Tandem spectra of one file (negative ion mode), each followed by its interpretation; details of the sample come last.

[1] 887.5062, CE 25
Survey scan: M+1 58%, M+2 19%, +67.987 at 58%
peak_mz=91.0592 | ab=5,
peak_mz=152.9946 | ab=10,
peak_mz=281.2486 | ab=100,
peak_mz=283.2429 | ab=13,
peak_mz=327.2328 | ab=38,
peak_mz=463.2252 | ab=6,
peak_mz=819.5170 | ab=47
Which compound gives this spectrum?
Best ion formula, uncertain: C47H77NaO12P-. Retention time: 6.6 min.
Assigned peaks: 281.2486 C18H33O2- | 283.2429 C21H31- | 327.2328 C22H31O2-

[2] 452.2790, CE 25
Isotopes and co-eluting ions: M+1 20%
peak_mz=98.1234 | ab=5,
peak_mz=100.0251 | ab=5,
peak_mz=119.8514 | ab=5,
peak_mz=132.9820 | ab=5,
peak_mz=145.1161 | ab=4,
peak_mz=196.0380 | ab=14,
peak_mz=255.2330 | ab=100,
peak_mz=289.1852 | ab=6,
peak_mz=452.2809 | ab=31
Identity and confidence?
Level 3: LPE 16:0 | C21H44NO7P | [M-H]-. The spectrum gives chain length, not branching or attachment site. Retention time: 1.9 min.
Assigned peaks: 196.0380 C5H11NO5P- | 255.2330 C16H31O2- | 452.2809 precursor

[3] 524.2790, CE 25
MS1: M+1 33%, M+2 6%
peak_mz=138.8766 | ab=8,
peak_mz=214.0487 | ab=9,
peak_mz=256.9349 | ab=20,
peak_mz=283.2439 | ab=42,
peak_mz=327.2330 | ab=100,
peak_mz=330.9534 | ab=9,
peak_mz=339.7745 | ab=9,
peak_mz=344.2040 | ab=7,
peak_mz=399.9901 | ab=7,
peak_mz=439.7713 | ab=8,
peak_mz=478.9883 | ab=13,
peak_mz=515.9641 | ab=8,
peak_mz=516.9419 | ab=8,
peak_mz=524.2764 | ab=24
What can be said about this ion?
LPE 22:6, C27H44NO7P, [M-H]-; lysophosphatidylethanolamine by its class-specific fragments. Retention time: 1.4 min.
Assigned peaks: 214.0487 C5H13NO6P- | 283.2439 C21H31- | 327.2330 C22H31O2- | 524.2764 precursor

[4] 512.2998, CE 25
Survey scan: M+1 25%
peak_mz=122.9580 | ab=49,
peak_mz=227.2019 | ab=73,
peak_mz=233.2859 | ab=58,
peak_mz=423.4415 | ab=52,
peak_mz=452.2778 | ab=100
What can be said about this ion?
LPC 14:0, C22H46NO7P, [M+HCOO]-; lysophosphatidylcholine by its class-specific fragments. Branching and the place of the chain on the backbone are not determined. Retention time: 1.3 min.
Assigned peaks: 227.2019 C14H27O2- | 452.2778 C21H43NO7P-

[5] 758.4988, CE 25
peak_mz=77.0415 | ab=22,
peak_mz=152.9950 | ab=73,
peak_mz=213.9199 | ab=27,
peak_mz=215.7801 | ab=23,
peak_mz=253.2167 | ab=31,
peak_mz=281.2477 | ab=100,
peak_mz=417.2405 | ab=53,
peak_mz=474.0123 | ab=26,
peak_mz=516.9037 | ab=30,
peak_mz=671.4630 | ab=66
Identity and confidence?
Head-group and chain ions give phosphatidylserine: PS 16:1_18:1, C40H74NO10P, [M-H]-. Retention time: 7.4 min.
Assigned peaks: 152.9950 C3H6O5P- | 253.2167 C16H29O2- | 281.2477 C18H33O2- | 417.2405 C21H38O6P-

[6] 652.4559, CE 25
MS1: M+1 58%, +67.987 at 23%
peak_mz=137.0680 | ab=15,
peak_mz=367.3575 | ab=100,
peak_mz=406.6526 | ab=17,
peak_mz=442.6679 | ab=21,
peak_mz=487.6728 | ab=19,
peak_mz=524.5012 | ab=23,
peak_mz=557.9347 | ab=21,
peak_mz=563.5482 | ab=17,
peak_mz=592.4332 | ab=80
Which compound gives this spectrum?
Level 3: LPC 24:0 | C32H66NO7P | [M+HCOO]-. Retention time: 6.7 min.
Assigned peaks: 367.3575 C24H47O2- | 592.4332 C31H63NO7P-

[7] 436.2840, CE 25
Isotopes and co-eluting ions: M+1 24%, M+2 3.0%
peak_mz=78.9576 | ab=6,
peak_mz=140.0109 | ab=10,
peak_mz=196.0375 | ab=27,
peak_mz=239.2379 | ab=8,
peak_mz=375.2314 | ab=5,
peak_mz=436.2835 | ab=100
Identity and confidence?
Composition C21H43NO6P-; not identified further. (p = 1.00). Retention time: 2.1 min.
Assigned peaks: 140.0109 C2H7NO4P- | 196.0375 C5H11NO5P- | 239.2379 C16H31O- | 375.2314 C19H36O5P- | 436.2835 precursor

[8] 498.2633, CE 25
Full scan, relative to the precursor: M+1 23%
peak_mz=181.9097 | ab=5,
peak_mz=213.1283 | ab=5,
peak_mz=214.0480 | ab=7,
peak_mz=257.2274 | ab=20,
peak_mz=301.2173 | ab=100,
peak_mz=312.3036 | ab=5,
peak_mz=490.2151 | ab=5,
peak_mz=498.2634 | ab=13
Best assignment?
Lipid: LPE 20:5 (C25H42NO7P, [M-H]-). Double-bond position and branching are not determined. Retention time: 1.2 min.
Assigned peaks: 213.1283 C15H17O- | 214.0480 C5H13NO6P- | 257.2274 C19H29- | 301.2173 C20H29O2- | 498.2634 precursor

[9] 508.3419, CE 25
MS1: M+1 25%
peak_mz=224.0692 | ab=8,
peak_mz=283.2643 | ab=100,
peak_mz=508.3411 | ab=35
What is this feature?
Likely formula C25H52NO7P ([M-H]-, ion C25H51NO7P-). Class: Glycerophospholipids. (p = 0.98). Retention time: 2.5 min.
Possible structures for C25H52NO7P [M-H]- (probability): 47% CCCCCCCCCCCCCCCCCC(=O)OCC(O)COP(=O)(O)OCCN(C)C | 53% not listed
Assigned peaks: 224.0692 C7H15NO5P- | 283.2643 C18H35O2- | 508.3411 precursor

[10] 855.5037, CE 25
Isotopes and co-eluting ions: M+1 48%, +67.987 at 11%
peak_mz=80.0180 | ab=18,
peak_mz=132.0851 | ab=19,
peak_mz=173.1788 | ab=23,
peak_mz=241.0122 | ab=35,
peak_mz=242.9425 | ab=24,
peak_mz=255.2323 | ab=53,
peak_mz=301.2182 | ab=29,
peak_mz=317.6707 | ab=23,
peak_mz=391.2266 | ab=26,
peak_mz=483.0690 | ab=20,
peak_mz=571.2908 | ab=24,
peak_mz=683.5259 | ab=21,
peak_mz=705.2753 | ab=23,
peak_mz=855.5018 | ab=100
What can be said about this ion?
Fragments are those of a phosphatidylinositol. Mass fits PI 16:0_20:5, C45H77O13P, as [M-H]-. Chain lengths come from the fragments; sn-positions and double-bond positions are open. Retention time: 6.4 min.
Assigned peaks: 241.0122 C6H10O8P- | 255.2323 C16H31O2- | 683.5259 C43H71O6- | 855.5018 precursor

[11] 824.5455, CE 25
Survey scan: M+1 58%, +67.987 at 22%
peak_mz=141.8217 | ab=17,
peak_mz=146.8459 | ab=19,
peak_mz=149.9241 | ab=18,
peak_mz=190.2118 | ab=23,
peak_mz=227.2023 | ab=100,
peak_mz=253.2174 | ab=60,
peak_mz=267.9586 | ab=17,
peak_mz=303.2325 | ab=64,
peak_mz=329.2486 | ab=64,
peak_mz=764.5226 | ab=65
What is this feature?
Lipid: PC 36:5 (C44H78NO8P, [M+HCOO]-). Retention time: 7.3 min.
Assigned peaks: 227.2023 C14H27O2- | 253.2174 C16H29O2- | 303.2325 C20H31O2- | 329.2486 C22H33O2- | 764.5226 C43H75NO8P-

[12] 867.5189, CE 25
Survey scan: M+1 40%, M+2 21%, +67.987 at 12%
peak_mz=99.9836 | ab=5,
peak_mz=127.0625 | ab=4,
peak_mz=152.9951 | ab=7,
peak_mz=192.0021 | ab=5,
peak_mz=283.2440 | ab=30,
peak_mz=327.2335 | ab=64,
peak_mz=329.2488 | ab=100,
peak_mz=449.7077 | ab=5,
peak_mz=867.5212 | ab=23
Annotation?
phosphatidylglycerol (or its isomer BMP); PG 22:5_22:6; C50H77O10P; [M-H]-. Double-bond positions are not determined. Retention time: 5.7 min.
Assigned peaks: 152.9951 C3H6O5P- | 283.2440 C21H31- | 327.2335 C22H31O2- | 329.2488 C22H33O2- | 867.5212 precursor

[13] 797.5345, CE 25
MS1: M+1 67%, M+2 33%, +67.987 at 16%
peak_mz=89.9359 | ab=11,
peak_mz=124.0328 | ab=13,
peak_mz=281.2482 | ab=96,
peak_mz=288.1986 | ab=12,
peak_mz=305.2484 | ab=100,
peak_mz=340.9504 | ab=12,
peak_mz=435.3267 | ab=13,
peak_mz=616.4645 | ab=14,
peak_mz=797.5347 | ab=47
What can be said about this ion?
Likely formula C44H79O10P ([M-H]-, ion C44H78O10P-). (p = 0.94). Retention time: 7.4 min.
Assigned peaks: 281.2482 C18H33O2- | 305.2484 C20H33O2- | 435.3267 C30H43O2- | 797.5347 precursor

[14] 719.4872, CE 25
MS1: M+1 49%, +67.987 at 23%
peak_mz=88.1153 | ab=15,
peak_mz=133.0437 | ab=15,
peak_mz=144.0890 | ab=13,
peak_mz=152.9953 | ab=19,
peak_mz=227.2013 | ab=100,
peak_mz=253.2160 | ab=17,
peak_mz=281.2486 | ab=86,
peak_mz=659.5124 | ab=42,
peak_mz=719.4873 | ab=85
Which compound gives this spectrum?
Head-group and chain ions give phosphatidylglycerol (or its isomer BMP): PG 14:0_18:1, C38H73O10P, [M-H]-. Chain lengths come from the fragments; sn-positions and double-bond positions are open. Retention time: 7.3 min.
Assigned peaks: 152.9953 C3H6O5P- | 227.2013 C14H27O2- | 281.2486 C18H33O2- | 719.4873 precursor

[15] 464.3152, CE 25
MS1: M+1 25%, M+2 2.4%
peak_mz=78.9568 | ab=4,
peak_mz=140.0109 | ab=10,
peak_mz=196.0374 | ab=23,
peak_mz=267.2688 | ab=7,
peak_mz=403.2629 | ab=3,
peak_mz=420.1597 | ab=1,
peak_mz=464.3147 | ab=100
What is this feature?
Composition C23H47NO6P-; not identified further. Class: Glycerophospholipids. (p = 1.00). Retention time: 3.1 min.
Assigned peaks: 140.0109 C2H7NO4P- | 196.0374 C5H11NO5P- | 267.2688 C18H35O- | 403.2629 C21H40O5P- | 464.3147 precursor

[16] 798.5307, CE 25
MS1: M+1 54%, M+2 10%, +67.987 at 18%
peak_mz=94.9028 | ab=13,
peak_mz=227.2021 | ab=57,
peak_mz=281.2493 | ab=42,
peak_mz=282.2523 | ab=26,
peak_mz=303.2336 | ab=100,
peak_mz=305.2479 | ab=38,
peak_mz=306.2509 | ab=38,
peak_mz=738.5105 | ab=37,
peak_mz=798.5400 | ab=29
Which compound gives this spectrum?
PC 14:0_20:4, C42H76NO8P, [M+HCOO]-; phosphatidylcholine by its class-specific fragments. Double-bond positions are not determined. Retention time: 7.3 min.
Assigned peaks: 227.2021 C14H27O2- | 281.2493 C18H33O2- | 303.2336 C20H31O2- | 305.2479 C20H33O2-

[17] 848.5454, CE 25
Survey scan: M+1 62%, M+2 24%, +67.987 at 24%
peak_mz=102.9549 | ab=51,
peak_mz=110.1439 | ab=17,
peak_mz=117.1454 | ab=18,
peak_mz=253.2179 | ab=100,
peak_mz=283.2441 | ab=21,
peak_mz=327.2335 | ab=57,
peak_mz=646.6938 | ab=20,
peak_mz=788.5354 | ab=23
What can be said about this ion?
[M+HCOO]- of PC 38:7, C46H78NO8P. (p = 0.92). Retention time: 7.0 min.
Assigned peaks: 253.2179 C16H29O2- | 327.2335 C22H31O2- | 788.5354 C46H77O8P-•

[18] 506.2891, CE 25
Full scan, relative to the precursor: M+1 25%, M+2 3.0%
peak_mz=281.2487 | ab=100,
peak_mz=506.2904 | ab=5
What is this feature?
Likely formula C24H46NO8P ([M-H]-, ion C24H45NO8P-). Class: Glycerophospholipids. (p = 0.99). Retention time: 2.0 min.
Possible structures for C24H46NO8P [M-H]- (probability): 15% CCCCCCCCC=CCCCCCCCC(=O)OCC(COP(=O)(O)OCCN)OC=O (in silico) | 8% CCCCCCCCC=CCCCCCCCC(=O)OC(COC=O)COP(=O)(O)OCCN (in silico) | 77% not listed
Assigned peaks: 281.2487 C18H33O2- | 506.2904 precursor

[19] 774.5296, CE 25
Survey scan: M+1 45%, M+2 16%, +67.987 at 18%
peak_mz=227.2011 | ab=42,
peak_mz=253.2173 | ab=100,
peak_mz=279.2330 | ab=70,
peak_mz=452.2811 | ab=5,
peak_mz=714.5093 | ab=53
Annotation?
PC 32:2, C40H76NO8P, [M+HCOO]-; phosphatidylcholine by its class-specific fragments. Only the total of carbons and double bonds is known. Retention time: 7.4 min.
Assigned peaks: 227.2011 C14H27O2- | 253.2173 C16H29O2- | 279.2330 C18H31O2- | 714.5093 C39H73NO8P-

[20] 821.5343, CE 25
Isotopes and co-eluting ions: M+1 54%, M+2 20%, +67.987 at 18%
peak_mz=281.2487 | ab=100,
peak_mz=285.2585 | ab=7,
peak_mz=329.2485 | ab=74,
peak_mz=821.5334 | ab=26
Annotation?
phosphatidylglycerol (or its isomer BMP); PG 18:1_22:5; C46H79O10P; [M-H]-. Chain lengths come from the fragments; sn-positions and double-bond positions are open. Retention time: 6.9 min.
Assigned peaks: 281.2487 C18H33O2- | 285.2585 C21H33- | 329.2485 C22H33O2- | 821.5334 precursor

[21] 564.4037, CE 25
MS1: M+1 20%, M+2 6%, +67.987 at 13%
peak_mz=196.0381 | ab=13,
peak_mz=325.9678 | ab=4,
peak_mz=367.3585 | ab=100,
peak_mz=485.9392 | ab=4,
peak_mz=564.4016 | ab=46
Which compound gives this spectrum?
[M-H]- of LPE 24:0, C29H60NO7P (rule-based lipid annotation). The spectrum gives chain length, not branching or attachment site. Retention time: 6.9 min.
Assigned peaks: 196.0381 C5H11NO5P- | 367.3585 C24H47O2- | 564.4016 precursor

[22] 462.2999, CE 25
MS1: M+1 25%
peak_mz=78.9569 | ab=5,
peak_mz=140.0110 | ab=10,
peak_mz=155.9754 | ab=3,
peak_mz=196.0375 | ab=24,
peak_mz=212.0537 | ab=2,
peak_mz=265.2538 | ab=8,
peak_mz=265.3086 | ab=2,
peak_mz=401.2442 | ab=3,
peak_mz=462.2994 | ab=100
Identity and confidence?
Composition C23H45NO6P-; not identified further. Class: Glycerophospholipids. (p = 0.99). Retention time: 2.2 min.
Assigned peaks: 140.0110 C2H7NO4P- | 196.0375 C5H11NO5P- | 265.2538 C18H33O- | 462.2994 precursor

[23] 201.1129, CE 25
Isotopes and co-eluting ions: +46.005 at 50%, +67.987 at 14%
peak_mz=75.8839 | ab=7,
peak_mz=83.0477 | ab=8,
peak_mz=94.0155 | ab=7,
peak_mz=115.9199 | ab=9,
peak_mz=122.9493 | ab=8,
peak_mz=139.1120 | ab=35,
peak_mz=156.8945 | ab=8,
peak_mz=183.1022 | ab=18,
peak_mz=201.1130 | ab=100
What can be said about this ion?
Likely formula C10H18O4 ([M-H]-, ion C10H17O4-). (p = 0.95). Retention time: 6.2 min.
Possible structures for C10H18O4 [M-H]- (probability): 48% Sebacic acid, O=C(O)CCCCCCCCC(=O)O | 52% not listed
Assigned peaks: 139.1120 C9H15O- | 183.1022 C10H15O3- | 201.1130 precursor

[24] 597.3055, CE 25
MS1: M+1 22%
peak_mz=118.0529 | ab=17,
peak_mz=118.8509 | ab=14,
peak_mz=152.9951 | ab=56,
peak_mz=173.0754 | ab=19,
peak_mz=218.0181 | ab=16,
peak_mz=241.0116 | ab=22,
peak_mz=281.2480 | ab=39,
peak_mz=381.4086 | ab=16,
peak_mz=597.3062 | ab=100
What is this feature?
Lipid: LPI 18:1 (C27H51O12P, [M-H]-). Retention time: 1.4 min.
Assigned peaks: 152.9951 C3H6O5P- | 241.0116 C6H10O8P- | 281.2480 C18H33O2- | 597.3062 precursor

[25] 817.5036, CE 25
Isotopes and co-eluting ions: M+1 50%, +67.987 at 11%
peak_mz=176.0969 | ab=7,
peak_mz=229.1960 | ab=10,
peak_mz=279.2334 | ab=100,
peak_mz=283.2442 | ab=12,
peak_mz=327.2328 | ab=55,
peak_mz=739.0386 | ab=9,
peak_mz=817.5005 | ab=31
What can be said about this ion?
Likely formula C46H75O10P ([M-H]-, ion C46H74O10P-). Class: Glycerophospholipids. (p = 0.98). Retention time: 5.9 min.
Assigned peaks: 229.1960 C17H25- | 279.2334 C18H31O2- | 327.2328 C22H31O2- | 817.5005 precursor

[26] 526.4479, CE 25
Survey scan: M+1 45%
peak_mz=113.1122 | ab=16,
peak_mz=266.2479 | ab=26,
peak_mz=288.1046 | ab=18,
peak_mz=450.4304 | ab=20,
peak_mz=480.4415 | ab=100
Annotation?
Composition C31H60NO5-; not identified further. (p = 0.97). Retention time: 7.1 min.
Assigned peaks: 266.2479 C17H32NO- | 450.4304 C29H56NO2- | 480.4415 C30H58NO3-

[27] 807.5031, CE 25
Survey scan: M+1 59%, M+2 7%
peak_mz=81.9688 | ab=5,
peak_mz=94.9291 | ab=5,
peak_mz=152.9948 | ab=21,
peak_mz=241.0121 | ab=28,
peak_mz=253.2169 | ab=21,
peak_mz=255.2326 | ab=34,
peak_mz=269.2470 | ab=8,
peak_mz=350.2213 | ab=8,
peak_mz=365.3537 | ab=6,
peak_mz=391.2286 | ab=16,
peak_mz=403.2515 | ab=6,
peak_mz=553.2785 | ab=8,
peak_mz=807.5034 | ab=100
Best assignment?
PI 16:0_16:1, C41H77O13P, [M-H]-; phosphatidylinositol by its class-specific fragments. Retention time: 7.0 min.
Assigned peaks: 241.0121 C6H10O8P- | 253.2169 C16H29O2- | 255.2326 C16H31O2- | 391.2286 C26H31O3- | 553.2785 C25H46O11P- | 807.5034 precursor

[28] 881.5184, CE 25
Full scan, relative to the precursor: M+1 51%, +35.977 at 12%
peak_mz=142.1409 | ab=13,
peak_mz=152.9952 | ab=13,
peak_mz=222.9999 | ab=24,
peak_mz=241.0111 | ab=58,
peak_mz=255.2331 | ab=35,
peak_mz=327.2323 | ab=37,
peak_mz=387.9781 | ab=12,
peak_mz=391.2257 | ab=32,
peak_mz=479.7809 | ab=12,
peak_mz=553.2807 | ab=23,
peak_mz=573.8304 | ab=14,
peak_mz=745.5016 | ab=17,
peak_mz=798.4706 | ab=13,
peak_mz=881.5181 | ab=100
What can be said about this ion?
Fragments are those of a phosphatidylinositol. Mass fits PI 16:0_22:6, C47H79O13P, as [M-H]-. Chain lengths come from the fragments; sn-positions and double-bond positions are open. Retention time: 6.8 min.
Assigned peaks: 152.9952 C3H6O5P- | 241.0111 C6H10O8P- | 255.2331 C16H31O2- | 327.2323 C22H31O2- | 391.2257 C19H36O6P- | 745.5016 C40H74O10P- | 798.4706 C42H71O12P-• | 881.5181 precursor

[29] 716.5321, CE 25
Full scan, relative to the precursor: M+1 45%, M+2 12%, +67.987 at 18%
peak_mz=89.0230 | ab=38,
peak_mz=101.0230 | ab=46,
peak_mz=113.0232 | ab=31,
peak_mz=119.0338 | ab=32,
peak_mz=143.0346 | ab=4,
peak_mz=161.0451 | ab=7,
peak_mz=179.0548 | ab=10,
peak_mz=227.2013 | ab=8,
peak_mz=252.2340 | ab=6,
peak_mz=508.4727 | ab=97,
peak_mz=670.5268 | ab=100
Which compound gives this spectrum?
Composition C39H74NO10-; not identified further. Class: Sphingolipids. (p = 0.99). Retention time: 7.3 min.
Assigned peaks: 143.0346 C6H7O4- | 161.0451 C6H9O5- | 227.2013 C14H27O2- | 252.2340 C16H30NO- | 508.4727 C32H62NO3- | 670.5268 C38H72NO8-

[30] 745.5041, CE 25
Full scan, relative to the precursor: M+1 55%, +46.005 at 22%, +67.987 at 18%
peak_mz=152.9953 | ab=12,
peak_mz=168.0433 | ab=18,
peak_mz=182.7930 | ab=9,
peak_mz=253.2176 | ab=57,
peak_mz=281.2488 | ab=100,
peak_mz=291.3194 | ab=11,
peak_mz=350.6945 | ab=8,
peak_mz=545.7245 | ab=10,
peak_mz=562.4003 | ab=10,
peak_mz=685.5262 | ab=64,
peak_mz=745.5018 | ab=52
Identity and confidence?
Level 3: PG 16:1_18:1 | C40H75O10P | [M-H]-. Double-bond positions are not determined. Retention time: 7.5 min.
Assigned peaks: 152.9953 C3H6O5P- | 168.0433 C8H8O4-• | 253.2176 C16H29O2- | 281.2488 C18H33O2- | 745.5018 precursor

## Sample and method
MS platform: Thermo Q Exactive Orbitrap
Study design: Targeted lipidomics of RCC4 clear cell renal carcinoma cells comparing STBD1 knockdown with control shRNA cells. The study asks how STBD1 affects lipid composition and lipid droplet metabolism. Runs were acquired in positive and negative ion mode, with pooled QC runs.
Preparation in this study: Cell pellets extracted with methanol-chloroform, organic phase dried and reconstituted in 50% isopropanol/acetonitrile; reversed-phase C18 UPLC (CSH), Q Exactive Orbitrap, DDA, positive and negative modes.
This injection: run type: pooled QC; method: negative ion mode; sample source: Renal cancer cells (RCC4) Factor Value[Ion
Title: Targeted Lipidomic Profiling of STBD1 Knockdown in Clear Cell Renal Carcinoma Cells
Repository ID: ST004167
